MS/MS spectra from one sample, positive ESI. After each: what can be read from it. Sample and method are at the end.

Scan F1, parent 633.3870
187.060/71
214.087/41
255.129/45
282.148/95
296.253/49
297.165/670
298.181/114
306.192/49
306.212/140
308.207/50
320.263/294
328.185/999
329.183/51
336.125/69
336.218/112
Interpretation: Ion C36H54N2NaO6+, likely [2M+Na]+ of C18H27NO3; structure open. Another ion of the same compound would help confirm this. (p = 0.92). RT 7.4 min.
Annotated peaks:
m/z 336.218 C19H30NO4+
m/z 336.125 C20H18NO4+
m/z 329.183 C17H26N2NaO3+
m/z 308.207 C14H30NO6+
m/z 306.192 C14H28NO6+
m/z 298.181 C19H24NO2+
m/z 214.087 C13H12NO2+
m/z 187.060 C8H11O5+

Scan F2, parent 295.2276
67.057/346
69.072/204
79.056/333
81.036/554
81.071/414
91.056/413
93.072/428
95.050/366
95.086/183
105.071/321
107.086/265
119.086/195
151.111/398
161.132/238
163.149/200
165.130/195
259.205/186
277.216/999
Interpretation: Composition C18H31O3+; not identified further. (p = 1.00). RT 7.3 min.
Annotated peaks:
m/z 277.216 C18H29O2+ loss of H2O
m/z 259.205 C18H27O+ loss of 2 H2O
m/z 163.149 C12H19+ loss of C6H12O3
m/z 161.132 C12H17+ loss of C6H14O3
m/z 151.111 C10H15O+ loss of C8H16O2
m/z 119.086 C9H11+ loss of C9H20O3
m/z 107.086 C8H11+ loss of C10H20O3
m/z 105.071 C8H9+ loss of C10H22O3
m/z 95.086 C7H11+
m/z 95.050 C6H7O+
m/z 93.072 C7H9+
m/z 81.071 C6H9+
m/z 79.056 C6H7+

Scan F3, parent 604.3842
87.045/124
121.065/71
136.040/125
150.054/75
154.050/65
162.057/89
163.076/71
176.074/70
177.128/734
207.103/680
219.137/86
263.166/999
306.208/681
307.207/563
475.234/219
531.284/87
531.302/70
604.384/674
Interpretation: Composition C34H54NO8+; not identified further. (p = 0.98). RT 7.3 min.
Annotated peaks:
m/z 604.384 C34H54NO8+ precursor
m/z 475.234 C26H35O8+ loss of C8H19N
m/z 307.207 C22H27O+
m/z 306.208 C18H28NO3+
m/z 263.166 C16H23O3+
m/z 219.137 C14H19O2+
m/z 207.103 C12H15O3+
m/z 177.128 C12H17O+
m/z 163.076 C10H11O2+
m/z 162.057 C9H8NO2+
m/z 154.050 C7H8NO3+
m/z 150.054 C8H8NO2+
m/z 121.065 C8H9O+
m/z 87.045 C4H7O2+

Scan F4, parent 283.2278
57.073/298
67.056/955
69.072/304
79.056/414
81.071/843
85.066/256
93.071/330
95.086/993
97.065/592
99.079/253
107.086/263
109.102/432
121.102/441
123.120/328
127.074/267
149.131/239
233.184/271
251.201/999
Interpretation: Composition C17H31O3+; not identified further. (p = 1.00). RT 7.4 min.
Annotated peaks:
m/z 251.201 C16H27O2+ loss of CH4O
m/z 149.131 C11H17+ loss of C6H14O3
m/z 121.102 C9H13+ loss of C8H18O3
m/z 109.102 C8H13+ loss of C9H18O3
m/z 107.086 C8H11+ loss of C9H20O3
m/z 99.079 C6H11O+ loss of C11H20O2
m/z 97.065 C6H9O+ loss of C11H22O2
m/z 95.086 C7H11+ loss of C10H20O3
m/z 93.071 C7H9+ loss of C10H22O3
m/z 85.066 C5H9O+ loss of C12H22O2
m/z 81.071 C6H9+
m/z 79.056 C6H7+

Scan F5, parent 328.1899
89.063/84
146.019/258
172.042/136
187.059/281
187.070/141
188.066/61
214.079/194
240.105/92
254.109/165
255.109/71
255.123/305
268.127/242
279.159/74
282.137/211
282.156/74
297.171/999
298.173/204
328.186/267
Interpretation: Ion C18H27NNaO3+, likely [M+Na]+ of C18H27NO3; structure open. Another ion of the same compound would help confirm this. (p = 0.92). RT 7.4 min.

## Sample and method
Source given for the study: unidentified soil organisms
Mass spectrometer: TripleTOF 5600
Material: soil
Method: positive mode, TripleTOF 5600
Project: Nitrogen deposition soil samples
Keywords: untargeted soil metabolomics
